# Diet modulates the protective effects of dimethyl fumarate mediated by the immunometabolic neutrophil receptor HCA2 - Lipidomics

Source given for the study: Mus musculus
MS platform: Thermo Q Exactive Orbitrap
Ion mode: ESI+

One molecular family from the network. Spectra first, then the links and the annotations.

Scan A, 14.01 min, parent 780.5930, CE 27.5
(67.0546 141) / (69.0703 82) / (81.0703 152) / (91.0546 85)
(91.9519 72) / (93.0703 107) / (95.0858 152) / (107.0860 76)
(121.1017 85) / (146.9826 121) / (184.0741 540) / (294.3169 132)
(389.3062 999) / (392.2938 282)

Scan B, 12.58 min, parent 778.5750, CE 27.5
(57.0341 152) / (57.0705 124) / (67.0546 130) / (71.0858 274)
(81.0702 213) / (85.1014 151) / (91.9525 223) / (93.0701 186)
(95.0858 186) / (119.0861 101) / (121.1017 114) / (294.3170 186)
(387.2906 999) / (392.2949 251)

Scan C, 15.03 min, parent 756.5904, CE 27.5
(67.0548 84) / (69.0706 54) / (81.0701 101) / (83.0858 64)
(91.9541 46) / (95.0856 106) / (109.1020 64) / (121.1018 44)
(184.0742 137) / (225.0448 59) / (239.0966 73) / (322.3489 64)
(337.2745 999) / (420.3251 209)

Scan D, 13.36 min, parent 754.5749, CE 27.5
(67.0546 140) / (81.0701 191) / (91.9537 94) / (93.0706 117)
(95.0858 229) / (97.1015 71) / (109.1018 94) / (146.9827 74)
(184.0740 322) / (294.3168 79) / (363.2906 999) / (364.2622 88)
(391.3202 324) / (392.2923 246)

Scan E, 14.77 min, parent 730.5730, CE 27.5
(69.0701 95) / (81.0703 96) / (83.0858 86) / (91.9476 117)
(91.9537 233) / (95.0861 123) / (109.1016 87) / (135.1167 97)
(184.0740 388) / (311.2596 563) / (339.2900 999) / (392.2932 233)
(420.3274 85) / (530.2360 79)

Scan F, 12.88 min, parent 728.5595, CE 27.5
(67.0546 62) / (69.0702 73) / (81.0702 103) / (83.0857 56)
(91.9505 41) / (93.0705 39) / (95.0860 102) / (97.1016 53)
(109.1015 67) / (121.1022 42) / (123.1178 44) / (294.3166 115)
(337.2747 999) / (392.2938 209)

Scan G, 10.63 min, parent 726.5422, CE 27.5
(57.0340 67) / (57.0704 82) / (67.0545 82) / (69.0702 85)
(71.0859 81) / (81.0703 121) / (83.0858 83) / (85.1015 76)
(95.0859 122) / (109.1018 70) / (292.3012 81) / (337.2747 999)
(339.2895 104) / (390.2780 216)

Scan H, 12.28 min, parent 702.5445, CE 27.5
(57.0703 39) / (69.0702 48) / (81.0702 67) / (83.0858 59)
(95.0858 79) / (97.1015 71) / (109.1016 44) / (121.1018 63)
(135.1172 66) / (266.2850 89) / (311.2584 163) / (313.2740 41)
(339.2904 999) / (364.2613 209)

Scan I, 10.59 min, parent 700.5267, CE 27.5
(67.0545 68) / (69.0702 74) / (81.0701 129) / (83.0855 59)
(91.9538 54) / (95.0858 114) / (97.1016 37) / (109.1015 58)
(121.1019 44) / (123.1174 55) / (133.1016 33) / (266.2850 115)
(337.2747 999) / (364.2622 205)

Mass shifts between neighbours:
F vs I: delta m/z 28.0328, +C2H4
G vs I: delta m/z 26.0155, +C2H2
H vs I: delta m/z 2.0178, +H2
C vs I: delta m/z 56.0637, +C4H8
B vs F: delta m/z 50.0155, +C4H2
D vs F: delta m/z 26.0154, +C2H2
E vs H: delta m/z 28.0285, +C2H4
A vs B: delta m/z 2.0180, +H2

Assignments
I: Level 3: C39H74NO7P | [M+H]+ | PE O-34:3 or isomer.
F: Peaks explained: 337.2747 C21H37O3+, 294.3166 C20H40N+. Ion formula C41H79NO7P+; adduct and structure open. Estimated probability 1.00.
G: Fragments: 339.2895 C21H39O3+, 337.2747 C21H37O3+, 95.0859 C7H11+, 83.0858 C6H11+, 81.0703 C6H9+, 69.0702 C5H9+. Ion C41H77NO7P+, likely [M+H]+ of C41H76NO7P; structure open. Estimated probability 0.97.
H: Ion C39H77NO7P+, likely [M+H]+ of C39H76NO7P; structure open.
C: Fragments: 420.3251 C22H47NO4P+, 337.2745 C21H37O3+. Ion formula C43H83NO7P+; adduct and structure open. Estimated probability 1.00.
B: Ion formula C45H81NO7P+; adduct and structure open.
D: Assigned ions: 392.2923 C20H43NO4P+, 391.3202 C25H43O3+, 363.2906 C23H39O3+, 184.0740 C5H15NO4P+. Ion formula C43H81NO7P+; adduct and structure open. Estimated probability 0.99.
E: Ion formula C41H81NO7P+; adduct and structure open.
A: Fragments: 389.3062 C25H41O3+, 184.0741 C5H15NO4P+, 95.0858 C7H11+, 81.0703 C6H9+. Ion formula C45H83NO7P+; adduct and structure open. Class: Glycerophospholipids. Estimated probability 1.00.
